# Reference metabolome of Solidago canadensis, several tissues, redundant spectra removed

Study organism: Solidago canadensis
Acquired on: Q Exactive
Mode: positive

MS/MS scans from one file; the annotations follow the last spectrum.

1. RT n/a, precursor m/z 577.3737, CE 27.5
81.0706 = 100 <C6H9+>
67.0551 = 88 <C5H7+>
559.3629 = 79 <C33H51O7+ (loss of H2O)>
541.3531 = 73 <C33H49O6+ (loss of 2 H2O)>
95.0861 = 63 <C7H11+>
93.0705 = 56 <C7H9+>
577.3719 = 50 <C33H53O8+ precursor>
79.0549 = 49 <C6H7+>
55.0551 = 48 <C4H7+>
133.1013 = 47 <C10H13+>
107.0860 = 46 <C8H11+>
105.0703 = 44 <C8H9+>
109.1016 = 42 <C8H13+>
91.0548 = 40 <C7H7+>
299.1491 = 39 <C15H23O6+>
83.0862 = 31 <C6H11+>
119.0857 = 30 <C9H11+>
97.1018 = 28 <C7H13+>
335.2583 = 28 <C21H35O3+>
69.0706 = 26 <C5H9+>
131.0857 = 25 <C10H11+>
135.1170 = 24 <C10H15+>
227.1276 = 24 <C12H19O4+>
485.3255 = 24 <C30H45O5+ (loss of C3H8O3)>
513.3577 = 24 <C32H49O5+ (loss of CH2O2 + H2O)>
145.1015 = 23 <C11H13+>
467.3173 = 22 <C30H43O4+>
121.1017 = 22 <C9H13+>
261.2212 = 22 <C18H29O+>
125.0963 = 20 <C8H13O+>
159.1170 = 20 <C12H15+>
531.3687 = 20 <C32H51O6+ (loss of CH2O2)>
147.1169 = 18 <C11H15+>
161.0961 = 18 <C11H13O+>
123.1170 = 18 <C9H15+>
143.0854 = 17 <C11H11+>
2. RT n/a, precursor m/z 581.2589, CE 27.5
109.1015 = 100 <C8H13+>
225.1121 = 52 <C12H17O4+>
119.0858 = 31 <C9H11+>
315.1954 = 24 <C20H27O3+>
133.0649 = 23 <C9H9O+>
95.0860 = 21 <C7H11+>
133.1012 = 21 <C10H13+>
67.0550 = 20 <C5H7+>
97.0289 = 18 <C5H5O2+>
107.0858 = 16 <C8H11+>
105.0702 = 16 <C8H9+>
165.0912 = 16 <C10H13O2+>
163.0390 = 15 <C9H7O3+>
81.0706 = 14 <C6H9+>
207.1014 = 14 <C12H15O3+>
147.0804 = 14 <C10H11O+>
333.2058 = 13 <C20H29O4+>
93.0704 = 12 <C7H9+>
161.0960 = 12 <C11H13O+>
297.1844 = 11
127.0391 = 10 <C6H7O3+>
189.0909 = 10 <C12H13O2+>
179.1069 = 10 <C11H15O2+>
109.0288 = 9 <C6H5O2+>
121.1014 = 9 <C9H13+>
91.0548 = 8 <C7H7+>
81.0342 = 8 <C5H5O+>
69.0343 = 7 <C4H5O+>
111.0442 = 7 <C6H7O2+>
145.1013 = 7 <C11H13+>
97.0652 = 6 <C6H9O+>
87.0083 = 6 <C3H3O3+>
85.0290 = 6 <C4H5O2+>
123.0806 = 6 <C8H11O+>
157.1014 = 6 <C12H13+>
159.1167 = 5 <C12H15+>
3. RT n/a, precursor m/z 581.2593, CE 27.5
109.1015 = 100 <C8H13+>
225.1122 = 54 <C12H17O4+>
119.0858 = 26 <C9H11+>
67.0551 = 19 <C5H7+>
133.1013 = 17 <C10H13+>
207.1017 = 16 <C12H15O3+>
97.0289 = 16 <C5H5O2+>
165.0912 = 15 <C10H13O2+>
95.0861 = 15 <C7H11+>
147.0805 = 13 <C10H11O+>
107.0860 = 12 <C8H11+>
161.0961 = 12 <C11H13O+>
81.0706 = 10 <C6H9+>
179.1067 = 9 <C11H15O2+>
189.0911 = 9 <C12H13O2+>
105.0702 = 9 <C8H9+>
315.1952 = 9 <C20H27O3+>
93.0704 = 8 <C7H9+>
109.0288 = 8 <C6H5O2+>
333.2060 = 8 <C20H29O4+>
127.0391 = 7 <C6H7O3+>
91.0546 = 6 <C7H7+>
69.0343 = 6 <C4H5O+>
81.0342 = 5 <C5H5O+>
121.1014 = 5 <C9H13+>
87.0083 = 5 <C3H3O3+>
135.0804 = 4 <C9H11O+>
85.0290 = 4 <C4H5O2+>
109.0652 = 4 <C7H9O+>
123.0808 = 4 <C8H11O+>
137.1326 = 4
137.0962 = 3
297.1853 = 3
53.0395 = 3
79.0549 = 3
105.0186 = 3
4. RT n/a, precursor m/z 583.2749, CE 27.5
317.2112 = 100 <C20H29O3+>
119.0858 = 45 <C9H11+>
299.2008 = 36 <C20H27O2+>
127.0391 = 30 <C6H7O3+>
85.0291 = 25 <C4H5O2+>
109.0288 = 20 <C6H5O2+>
105.0186 = 19 <C3H5O4+>
97.0289 = 18 <C5H5O2+>
133.1012 = 17 <C10H13+>
105.0704 = 16 <C8H9+>
107.0860 = 16 <C8H11+>
87.0082 = 15 <C3H3O3+>
95.0861 = 15 <C7H11+>
93.0705 = 12 <C7H9+>
91.0548 = 11 <C7H7+>
145.1013 = 11 <C11H13+>
81.0343 = 11 <C5H5O+>
159.1168 = 11 <C12H15+>
69.0343 = 10 <C4H5O+>
231.0498 = 10 <C9H11O7+>
81.0705 = 9 <C6H9+>
67.0549 = 9 <C5H7+>
147.1170 = 9 <C11H15+>
121.1012 = 8 <C9H13+>
53.0394 = 7 <C4H5+>
109.1014 = 7 <C8H13+>
131.0857 = 7 <C10H11+>
157.1011 = 6 <C12H13+>
79.0549 = 6 <C6H7+>
183.1169 = 5 <C14H15+>
253.1949 = 5 <C19H25+>
111.0442 = 5 <C6H7O2+>
201.1640 = 5 <C15H21+>
173.1329 = 5 <C13H17+>
69.0707 = 5 <C5H9+>
99.0445 = 5 <C5H7O2+>
5. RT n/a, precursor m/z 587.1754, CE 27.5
321.1121 = 100 <C20H17O4+>
261.0911 = 32 <C18H13O2+>
289.0859 = 30 <C19H13O3+>
309.1121 = 27 <C19H17O4+>
277.0860 = 17 <C18H13O3+>
246.0677 = 17 <C17H10O2+•>
306.0886 = 16 <C19H14O4+•>
127.0391 = 13 <C6H7O3+>
274.0623 = 12 <C18H10O3+•>
290.0940 = 11 <C19H14O3+•>
218.0729 = 11 <C16H10O+•>
229.0647 = 10 <C17H9O+>
278.0931 = 10
249.0909 = 8 <C17H13O2+>
263.0708 = 8 <C17H11O3+>
294.0884 = 7
235.0753 = 7 <C16H11O2+>
85.0291 = 6 <C4H5O2+>
275.0708 = 6 <C18H11O3+>
247.0756 = 6 <C17H11O2+>
339.1235 = 6 <C20H19O5+>
257.0606 = 5
234.0675 = 5
137.0597 = 4 <C8H9O2+>
81.0342 = 4
109.0287 = 4
291.0654 = 4
259.0755 = 3
262.0639 = 3
230.0730 = 3
258.0674 = 3
307.0969 = 3
187.0754 = 3
219.0791 = 3
233.0953 = 3
245.0593 = 3
6. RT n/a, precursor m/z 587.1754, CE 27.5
321.1120 = 100 <C20H17O4+>
261.0911 = 31 <C18H13O2+>
289.0857 = 28 <C19H13O3+>
309.1120 = 26 <C19H17O4+>
306.0886 = 17 <C19H14O4+•>
246.0676 = 16 <C17H10O2+•>
277.0860 = 15 <C18H13O3+>
290.0935 = 10 <C19H14O3+•>
274.0622 = 10 <C18H10O3+•>
127.0391 = 10 <C6H7O3+>
278.0936 = 10
218.0730 = 9
263.0703 = 8 <C17H11O3+>
229.0648 = 8 <C17H9O+>
85.0290 = 8 <C4H5O2+>
294.0886 = 7
235.0752 = 7 <C16H11O2+>
249.0909 = 6 <C17H13O2+>
339.1233 = 5 <C20H19O5+>
234.0673 = 5
275.0703 = 5 <C18H11O3+>
257.0599 = 5
247.0750 = 5 <C17H11O2+>
291.0650 = 4 <C18H11O4+>
69.0343 = 4
109.0287 = 4
137.0598 = 4
262.0623 = 3
217.0652 = 3
219.0802 = 3
81.0341 = 3
189.0695 = 3
259.0747 = 3
307.0967 = 3
177.0547 = 2
233.0961 = 2
7. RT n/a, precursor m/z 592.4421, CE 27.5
313.2736 = 100 <C19H37O3+>
67.0551 = 59 <C5H7+>
229.1435 = 49 <C12H21O4+>
55.0551 = 40 <C4H7+>
57.0708 = 39 <C4H9+>
109.1016 = 39 <C8H13+>
81.0706 = 29 <C6H9+>
71.0863 = 28 <C5H11+>
95.0860 = 24 <C7H11+>
467.3737 = 24 <C28H51O5+>
125.0964 = 21 <C8H13O+>
97.1018 = 20 <C7H13+>
57.0344 = 18 <C3H5O+>
83.0863 = 18 <C6H11+>
199.1330 = 17 <C11H19O3+>
301.1642 = 15 <C15H25O6+>
79.0549 = 14 <C6H7+>
69.0708 = 13 <C5H9+>
85.0290 = 12 <C4H5O2+>
85.1018 = 11 <C6H13+>
455.3729 = 10 <C27H51O5+>
173.1175 = 10 <C9H17O3+>
87.0448 = 8 <C4H7O2+>
107.0860 = 8 <C8H11+>
93.0705 = 7 <C7H9+>
91.0548 = 7 <C7H7+>
143.1066 = 6 <C8H15O2+>
239.2387 = 6
437.3621 = 5
227.1281 = 5 <C12H19O4+>
314.2766 = 5
539.3926 = 5
119.0858 = 4
123.1171 = 4
55.0187 = 3
83.0499 = 3
8. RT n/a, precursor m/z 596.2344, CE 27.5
97.0290 = 100 <C5H5O2+>
177.0548 = 87 <C10H9O3+>
167.0342 = 56 <C8H7O4+>
291.0865 = 45 <C15H15O6+>
145.0285 = 35 <C9H5O2+>
85.0292 = 14 <C4H5O2+>
245.0810 = 13 <C14H13O4+>
309.0965 = 11 <C15H17O7+>
117.0338 = 10 <C8H5O+>
189.0910 = 10 <C12H13O2+>
149.0233 = 9 <C8H5O3+>
93.0341 = 7 <C6H5O+>
157.0645 = 7 <C11H9O+>
127.0394 = 7 <C6H7O3+>
227.0711 = 7 <C14H11O3+>
163.0388 = 6 <C9H7O3+>
217.0858 = 6 <C13H13O3+>
69.0343 = 6 <C4H5O+>
199.0752 = 6 <C13H11O2+>
149.0603 = 5 <C9H9O2+>
81.0705 = 5 <C6H9+>
105.0185 = 4 <C3H5O4+>
65.0393 = 4 <C5H5+>
129.0701 = 4
181.0499 = 4
147.0444 = 4
81.0342 = 3
167.0707 = 3
109.0288 = 3
67.0549 = 3
89.0391 = 3
273.0766 = 3
151.0390 = 3
169.0650 = 2
91.0548 = 2
231.0503 = 2
9. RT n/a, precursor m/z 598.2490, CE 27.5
163.0390 = 100 <C9H7O3+>
411.0921 = 28 <C18H19O11+>
135.0441 = 13 <C8H7O2+>
153.1274 = 13 <C10H17O+>
145.0285 = 10 <C9H5O2+>
117.0338 = 6 <C8H5O+>
109.0288 = 5 <C6H5O2+>
127.0392 = 5 <C6H7O3+>
97.0288 = 5 <C5H5O2+>
181.0495 = 4 <C9H9O4+>
135.1168 = 4
89.0391 = 4
81.0342 = 4
69.0343 = 3
81.0705 = 3
71.0498 = 2
93.0705 = 2
107.0858 = 2
10. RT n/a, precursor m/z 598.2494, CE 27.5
153.1275 = 100 <C10H17O+>
163.0390 = 70 <C9H7O3+>
411.0927 = 33 <C18H19O11+>
135.1169 = 18 <C10H15+>
81.0706 = 17 <C6H9+>
71.0499 = 12 <C4H7O+>
135.0440 = 10 <C8H7O2+>
93.0706 = 9 <C7H9+>
145.0285 = 9 <C9H5O2+>
107.0860 = 8 <C8H11+>
97.0290 = 6 <C5H5O2+>
181.0496 = 5 <C9H9O4+>
79.0551 = 5 <C6H7+>
109.0287 = 5 <C6H5O2+>
127.0389 = 5 <C6H7O3+>
73.0654 = 4 <C4H9O+>
109.1014 = 4 <C8H13+>
81.0341 = 4 <C5H5O+>
95.0861 = 3
91.0549 = 2
69.0344 = 2
67.0550 = 2
89.0390 = 2
11. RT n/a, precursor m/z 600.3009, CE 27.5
317.2109 = 100 <C20H29O3+>
119.0857 = 33 <C9H11+>
299.2003 = 32 <C20H27O2+>
127.0391 = 18 <C6H7O3+>
105.0186 = 15 <C3H5O4+>
109.0287 = 14 <C6H5O2+>
85.0290 = 13 <C4H5O2+>
105.0702 = 12 <C8H9+>
133.1012 = 12 <C10H13+>
95.0860 = 12 <C7H11+>
97.0288 = 12 <C5H5O2+>
159.1168 = 10 <C12H15+>
107.0858 = 10 <C8H11+>
231.0501 = 10 <C9H11O7+>
93.0703 = 8 <C7H9+>
91.0548 = 8 <C7H7+>
81.0706 = 8 <C6H9+>
147.1168 = 8 <C11H15+>
145.1011 = 8 <C11H13+>
87.0081 = 7 <C3H3O3+>
121.1013 = 6 <C9H13+>
157.1011 = 6 <C12H13+>
145.0494 = 5 <C6H9O4+>
109.1016 = 5 <C8H13+>
281.1897 = 5 <C20H25O+>
79.0549 = 5 <C6H7+>
81.0341 = 5 <C5H5O+>
161.1320 = 5 <C12H17+>
253.1941 = 5
69.0344 = 4 <C4H5O+>
197.1327 = 4 <C15H17+>
131.0858 = 4 <C10H11+>
173.1324 = 4 <C13H17+>
171.1169 = 4
111.0445 = 4
249.0606 = 4
12. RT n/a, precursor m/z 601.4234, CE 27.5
221.1541 = 100 <C14H21O2+>
601.4234 = 72 <C40H57O4+ precursor>
93.0706 = 64 <C7H9+>
165.0914 = 62 <C10H13O2+>
119.0859 = 56 <C9H11+>
105.0704 = 43 <C8H9+>
145.1012 = 38 <C11H13+>
133.1018 = 35 <C10H13+>
107.0865 = 34 <C8H11+>
157.1011 = 34 <C12H13+>
109.1018 = 34 <C8H13+>
81.0705 = 32 <C6H9+>
91.0548 = 27 <C7H7+>
67.0550 = 27 <C5H7+>
55.0549 = 25 <C4H7+>
69.0708 = 24 <C5H9+>
135.0807 = 24 <C9H11O+>
169.1011 = 24 <C13H13+>
171.1167 = 23 <C13H15+>
95.0861 = 23 <C7H11+>
185.1330 = 22 <C14H17+>
147.0813 = 20 <C10H11O+>
121.1018 = 20 <C9H13+>
159.1170 = 20 <C12H15+>
151.0763 = 19 <C9H11O2+>
133.0859 = 19
197.1331 = 18 <C15H17+>
158.1055 = 18
248.1745 = 17
335.3582 = 17
95.0498 = 17 <C6H7O+>
159.0811 = 16 <C11H11O+>
131.0868 = 15 <C10H11+>
68.9724 = 14
13. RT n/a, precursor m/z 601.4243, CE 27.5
119.0858 = 100 <C9H11+>
105.0703 = 97 <C8H9+>
93.0704 = 72 <C7H9+>
121.1015 = 68 <C9H13+>
145.1013 = 67 <C11H13+>
133.1014 = 60 <C10H13+>
107.0860 = 58 <C8H11+>
157.1015 = 57 <C12H13+>
221.1535 = 53 <C14H21O2+>
91.0548 = 51 <C7H7+>
167.1068 = 43 <C10H15O2+>
131.0858 = 43 <C10H11+>
95.0861 = 40 <C7H11+>
81.0706 = 39 <C6H9+>
143.0858 = 37 <C11H11+>
159.1170 = 37 <C12H15+>
171.1170 = 35 <C13H15+>
601.4283 = 35 <C40H57O4+ precursor>
109.1017 = 32 <C8H13+>
67.0550 = 32 <C5H7+>
169.1016 = 28 <C13H13+>
79.0549 = 28 <C6H7+>
197.1323 = 25 <C15H17+>
183.1169 = 24 <C14H15+>
209.1327 = 24 <C16H17+>
233.1536 = 23 <C15H21O2+>
69.0707 = 23 <C5H9+>
147.1170 = 23 <C11H15+>
95.0497 = 23 <C6H7O+>
142.0780 = 23 <C11H10+•>
195.1168 = 23 <C15H15+>
165.0910 = 21 <C10H13O2+>
173.1322 = 21 <C13H17+>
135.1171 = 20 <C10H15+>
83.0498 = 20 <C5H7O+>
149.0963 = 20 <C10H13O+>
14. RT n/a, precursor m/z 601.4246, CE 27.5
105.0703 = 100 <C8H9+>
121.1014 = 85 <C9H13+>
93.0705 = 83 <C7H9+>
119.0859 = 83 <C9H11+>
133.1014 = 78 <C10H13+>
167.1068 = 77 <C10H15O2+>
107.0861 = 74 <C8H11+>
91.0548 = 72 <C7H7+>
145.1012 = 69 <C11H13+>
157.1013 = 60 <C12H13+>
159.1169 = 56 <C12H15+>
81.0706 = 54 <C6H9+>
95.0862 = 51 <C7H11+>
131.0853 = 50 <C10H11+>
143.0855 = 41 <C11H11+>
109.1020 = 41 <C8H13+>
67.0551 = 39 <C5H7+>
171.1170 = 35 <C13H15+>
147.1169 = 34 <C11H15+>
135.1169 = 30 <C10H15+>
55.0551 = 30 <C4H7+>
233.1536 = 28 <C15H21O2+>
69.0706 = 27 <C5H9+>
209.1327 = 27 <C16H17+>
197.1327 = 26 <C15H17+>
195.1170 = 25 <C15H15+>
95.0497 = 25 <C6H7O+>
79.0549 = 25 <C6H7+>
185.1328 = 24 <C14H17+>
183.1165 = 24 <C14H15+>
223.1480 = 23 <C17H19+>
169.1013 = 22 <C13H13+>
159.0806 = 22 <C11H11O+>
155.0858 = 22 <C12H11+>
211.1483 = 21 <C16H19+>
83.0497 = 21 <C5H7O+>
15. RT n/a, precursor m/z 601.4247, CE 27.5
221.1537 = 100 <C14H21O2+>
165.0913 = 42 <C10H13O2+>
119.0859 = 38 <C9H11+>
601.4245 = 36 <C40H57O4+ precursor>
105.0704 = 34 <C8H9+>
93.0705 = 31 <C7H9+>
145.1014 = 24 <C11H13+>
147.0805 = 21 <C10H11O+>
133.1014 = 19 <C10H13+>
91.0548 = 18 <C7H7+>
121.1015 = 18 <C9H13+>
157.1015 = 18 <C12H13+>
107.0860 = 18 <C8H11+>
81.0706 = 17 <C6H9+>
95.0861 = 17 <C7H11+>
203.1433 = 16 <C14H19O+>
159.1171 = 15 <C12H15+>
143.0860 = 14 <C11H11+>
123.0807 = 14 <C8H11O+>
583.4157 = 14 <C40H55O3+ (loss of H2O)>
131.0859 = 14 <C10H11+>
135.0806 = 12 <C9H11O+>
491.3529 = 12 <C33H47O3+>
137.0962 = 12 <C9H13O+>
79.0550 = 10 <C6H7+>
151.0756 = 10 <C9H11O2+>
171.1170 = 10 <C13H15+>
109.0651 = 9 <C7H9O+>
67.0551 = 9 <C5H7+>
183.1169 = 9 <C14H15+>
109.1017 = 8 <C8H13+>
521.3605 = 8
181.1221 = 8 <C11H17O2+>
163.1118 = 8 <C11H15O+>
117.0701 = 8 <C9H9+>
169.1014 = 8 <C13H13+>
16. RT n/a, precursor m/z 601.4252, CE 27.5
105.0704 = 100 <C8H9+>
121.1015 = 89 <C9H13+>
119.0860 = 86 <C9H11+>
107.0860 = 81 <C8H11+>
93.0704 = 81 <C7H9+>
145.1012 = 77 <C11H13+>
167.1068 = 76 <C10H15O2+>
133.1013 = 67 <C10H13+>
91.0549 = 58 <C7H7+>
157.1014 = 57 <C12H13+>
81.0706 = 46 <C6H9+>
131.0859 = 44 <C10H11+>
159.1171 = 44 <C12H15+>
143.0857 = 44 <C11H11+>
95.0860 = 41 <C7H11+>
109.1016 = 39 <C8H13+>
95.0497 = 37 <C6H7O+>
233.1541 = 36 <C15H21O2+>
171.1171 = 33 <C13H15+>
169.1014 = 32 <C13H13+>
173.1328 = 31 <C13H17+>
147.1170 = 31 <C11H15+>
79.0550 = 29 <C6H7+>
67.0551 = 28 <C5H7+>
221.1543 = 28 <C14H21O2+>
209.1325 = 26 <C16H17+>
601.4282 = 25 <C40H57O4+ precursor>
69.0707 = 25 <C5H9+>
197.1325 = 24 <C15H17+>
183.1172 = 24 <C14H15+>
83.0497 = 22 <C5H7O+>
185.1329 = 22 <C14H17+>
109.0654 = 22 <C7H9O+>
135.1168 = 22 <C10H15+>
55.0551 = 22 <C4H7+>
155.0858 = 21 <C12H11+>
17. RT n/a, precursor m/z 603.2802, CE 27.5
127.0392 = 100 <C6H7O3+>
225.1122 = 13 <C12H17O4+>
119.0859 = 11 <C9H11+>
105.0704 = 8 <C8H9+>
107.0860 = 8 <C8H11+>
109.1016 = 8 <C8H13+>
133.1014 = 7 <C10H13+>
315.1956 = 7 <C20H27O3+>
109.0289 = 7 <C6H5O2+>
199.1119 = 7 <C14H15O+>
161.0964 = 5 <C11H13O+>
207.1017 = 5 <C12H15O3+>
93.0705 = 5 <C7H9+>
133.0650 = 5 <C9H9O+>
135.0806 = 5 <C9H11O+>
165.0914 = 5 <C10H13O2+>
147.0805 = 4 <C10H11O+>
81.0342 = 4 <C5H5O+>
97.0290 = 4 <C5H5O2+>
441.2279 = 4 <C26H33O6+>
111.0445 = 4
95.0861 = 4
91.0548 = 4
179.1069 = 3
67.0551 = 3
81.0706 = 3
217.1226 = 3
121.1014 = 3
189.0911 = 3
163.1120 = 3
297.1851 = 3
145.1013 = 2
185.0964 = 2
79.0550 = 2
143.0857 = 2
69.0344 = 2
18. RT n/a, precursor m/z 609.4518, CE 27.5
609.4518 = 100 <C39H61O5+ precursor>
67.0551 = 23 <C5H7+>
81.0706 = 22 <C6H9+>
95.0861 = 19 <C7H11+>
93.0705 = 15 <C7H9+>
169.1013 = 14 <C13H13+>
145.1013 = 14 <C11H13+>
131.0858 = 12 <C10H11+>
183.1169 = 12 <C14H15+>
517.4058 = 12 <C36H53O2+ (loss of C3H8O3)>
105.0703 = 12 <C8H9+>
591.4395 = 12
55.0551 = 12 <C4H7+>
69.0707 = 12 <C5H9+>
119.0860 = 12 <C9H11+>
79.0549 = 11 <C6H7+>
157.1014 = 11 <C12H13+>
143.0857 = 11 <C11H11+>
91.0548 = 11 <C7H7+>
133.1013 = 10 <C10H13+>
171.1174 = 10 <C13H15+>
197.1328 = 10 <C15H17+>
107.0860 = 10 <C8H11+>
155.0855 = 10 <C12H11+>
129.0703 = 8 <C10H9+>
109.1015 = 8 <C8H13+>
117.0703 = 8 <C9H9+>
159.1167 = 8 <C12H15+>
121.1015 = 7 <C9H13+>
181.1014 = 7 <C14H13+>
211.1484 = 7 <C16H19+>
185.1329 = 7 <C14H17+>
195.1169 = 7 <C15H15+>
209.1329 = 7 <C16H17+>
83.0861 = 6 <C6H11+>
147.1169 = 5 <C11H15+>

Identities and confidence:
1 (577.3737): Ion formula C33H53O8+; adduct and structure open.
2 (581.2589): Ion formula C29H41O12+; adduct and structure open.
3 (581.2593): Ion formula C29H41O12+; adduct and structure open.
4 (583.2749): Likely formula C29H42O12 ([M+H]+, ion C29H43O12+).
5 (587.1754): Likely formula C29H30O13 ([M+H]+, ion C29H31O13+).
6 (587.1754): Likely formula C29H30O13 ([M+H]+, ion C29H31O13+).
7 (592.4421): Likely formula C31H58O9 ([M+NH4]+, ion C31H62NO9+).
8 (596.2344): Likely formula C28H34O13 ([M+NH4]+, ion C28H38NO13+).
9 (598.2490): Likely formula C28H36O13 ([M+NH4]+, ion C28H40NO13+).
10 (598.2494): Likely formula C28H36O13 ([M+NH4]+, ion C28H40NO13+).
11 (600.3009): Likely formula C29H42O12 ([M+NH4]+, ion C29H46NO12+).
12 (601.4234): Ion formula C40H57O4+; adduct and structure open. Likely class: Prenol lipids.
13 (601.4243): Ion formula C40H57O4+; adduct and structure open. Likely class: Prenol lipids.
14 (601.4246): Ion formula C40H57O4+; adduct and structure open. Likely class: Prenol lipids.
15 (601.4247): Ion formula C40H57O4+; adduct and structure open. Likely class: Prenol lipids.
16 (601.4252): Ion formula C40H57O4+; adduct and structure open. Likely class: Prenol lipids.
17 (603.2802): Ion formula C32H43O11+; adduct and structure open.
18 (609.4518): Ion formula C39H61O5+; adduct and structure open.
